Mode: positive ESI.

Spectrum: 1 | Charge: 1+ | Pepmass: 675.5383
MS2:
581.2405 = 6%; 567.1941 = 5%; 563.1351 = 5%; 516.6534 = 5%
501.9224 = 4%; 473.1688 = 5%; 468.0312 = 4%; 467.7557 = 5%
399.9046 = 5%; 396.8500 = 4%; 370.2029 = 4%; 369.0779 = 4%
339.2199 = 5%; 328.1143 = 4%; 280.9715 = 4%; 265.9330 = 5%
251.1220 = 5%; 241.7931 = 5%; 238.9883 = 5%; 186.0777 = 11%
185.0749 = 11%; 184.0733 = 100% (C5H15NO4P+); 182.0494 = 6%; 181.9473 = 4%
158.0907 = 5%; 104.1101 = 4%; 98.9804 = 5%; 45.0712 = 4% (C3H9+)
Result: sphingomyelin; SM 32:1;O2; C37H75N2O6P; [M+H]+. Sum composition; the individual chains are not resolved. Retention 711 s.

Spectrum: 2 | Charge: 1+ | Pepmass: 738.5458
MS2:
738.5466 = 100% (C42H77NO7P+ precursor); 736.9969 = 4%; 735.4849 = 4%; 707.1309 = 4%
661.4182 = 4%; 636.0491 = 5%; 622.0382 = 4%; 583.0303 = 5%
577.5123 = 5%; 546.5828 = 4%; 534.6628 = 4%; 524.6962 = 4%
516.2466 = 4%; 495.7841 = 4%; 484.1719 = 4%; 478.3303 = 5% (C24H49NO6P+)
455.8708 = 4%; 448.1111 = 5%; 391.7365 = 4%; 370.1533 = 4% (C18H27O6P+•)
356.1367 = 4%; 308.0799 = 4%; 190.8948 = 4%; 185.0735 = 5%
184.0744 = 22% (C5H15NO4P+); 174.0198 = 4%; 166.0585 = 6%; 101.0564 = 5%
Result: Lipid: PC O-34:5 (C42H76NO7P, [M+H]+). Retention 762 s.

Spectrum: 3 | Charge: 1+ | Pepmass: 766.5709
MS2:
766.5637 = 9%; 725.4855 = 5%; 708.9738 = 6%; 671.3643 = 7%
668.3871 = 5%; 635.1559 = 5%; 628.5492 = 5% (C37H75NO4P+ (C7H6O3 lost)); 627.5277 = 9%
625.5107 = 5%; 597.5260 = 6% (C40H69O3+ (C4H12NO4P lost)); 563.4972 = 6%; 499.7981 = 7%
412.2850 = 5%; 398.1834 = 5%; 387.2923 = 14% (C25H39O3+); 378.2880 = 5%
341.3019 = 8%; 293.2866 = 6% (C20H37O+); 282.2742 = 5%; 265.2488 = 10%
187.0810 = 6%; 186.0773 = 5%; 185.0739 = 18%; 184.0731 = 100% (C5H15NO4P+)
165.1237 = 6%; 164.0069 = 6%; 148.0074 = 7%; 125.0014 = 11% (C2H6O4P+)
Result: ether phosphatidylcholine; PC O-36:5; C44H80NO7P; [M+H]+. Only the total of carbons and double bonds is known. Retention 813 s.

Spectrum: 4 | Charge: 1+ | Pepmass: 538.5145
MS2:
520.5042 = 3%; 283.2821 = 5%; 282.2774 = 17%; 266.2739 = 2%
265.2706 = 21%; 264.2679 = 100% (C18H34N+); 253.2698 = 3%; 252.2672 = 12%
Result: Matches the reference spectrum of Cer 18:1;O2/16:0: C34H67NO3, ion [M+H]+. Retention 821 s.

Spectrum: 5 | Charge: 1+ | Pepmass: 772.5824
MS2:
772.5930 = 9% (C43H83NO8P+ precursor); 769.5750 = 5%; 732.5351 = 5%; 731.5290 = 10%
649.4393 = 5%; 639.4059 = 7%; 634.4586 = 6%; 633.5466 = 5% (C40H73O5+ (C3H10NO3P lost))
589.6078 = 5%; 582.3718 = 5%; 562.5401 = 5% (C40H68N+); 550.6986 = 7%
511.3534 = 8%; 433.2300 = 5%; 385.2738 = 17%; 340.2763 = 6%
294.3166 = 5% (C20H40N+); 256.8787 = 7%; 186.0859 = 5%; 184.0726 = 100% (C9H12O4+•)
166.0789 = 6%; 164.1507 = 5%; 164.0155 = 5%; 135.1134 = 6%
129.0702 = 7% (C10H9+); 125.0016 = 12% (C2H6O4P+); 119.0940 = 5%; 109.1050 = 6%
Result: Ion formula C43H83NO8P+; adduct and structure open. Class: Glycerophospholipids. Retention 821 s.

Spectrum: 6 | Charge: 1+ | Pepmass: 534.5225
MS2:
531.3911 = 5%; 520.4903 = 4%; 516.4952 = 4%; 493.9952 = 4%
455.7856 = 4%; 430.9755 = 5%; 416.7866 = 4%; 366.1512 = 4%
294.9111 = 5%; 294.8701 = 5%; 283.2727 = 4%; 282.2741 = 23%
270.2824 = 4%; 264.3225 = 4%; 264.2671 = 100%; 263.1719 = 5%
262.2542 = 11% (C18H32N+); 256.2667 = 6% (C16H34NO+); 252.2692 = 4% (C17H34N+); 242.8589 = 5%
198.2258 = 4%; 193.7845 = 4%; 184.8926 = 6%; 162.8960 = 4%
162.0564 = 4%; 146.9126 = 4%; 132.8622 = 5%; 110.0968 = 6% (C7H12N+)
Result: ceramide; Cer 18:1;O2/17:0; C35H69NO3; [M+H-H2O]+. Retention 834 s.

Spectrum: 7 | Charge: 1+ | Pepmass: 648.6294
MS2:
645.6216 = 12%; 632.6158 = 11%; 631.5996 = 11%; 630.6081 = 14%
573.8978 = 10%; 558.9873 = 9%; 445.2931 = 11%; 349.3416 = 10%
337.8068 = 9%; 324.7956 = 11%; 313.1977 = 11%; 303.1189 = 11%
283.3152 = 13%; 283.2791 = 18%; 282.2775 = 17%; 280.2817 = 10%
266.2709 = 11%; 265.2715 = 30%; 264.2675 = 100%; 263.2592 = 14%
262.2523 = 25% (C18H32N+); 253.2791 = 15%; 252.2752 = 14%; 233.0206 = 11%
200.9532 = 11%; 189.0516 = 13%; 161.1306 = 11%; 107.0877 = 13%
Result: [M+H]+ of Cer 18:1;O2/24:1, C42H81NO3 (rule-based lipid annotation). Double-bond positions are not determined. Retention 895 s.

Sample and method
Species: Homo sapiens
Instrument: maXis
Preparation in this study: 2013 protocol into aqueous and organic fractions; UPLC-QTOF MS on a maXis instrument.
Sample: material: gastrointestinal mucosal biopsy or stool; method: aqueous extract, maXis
Dataset: Human dataset
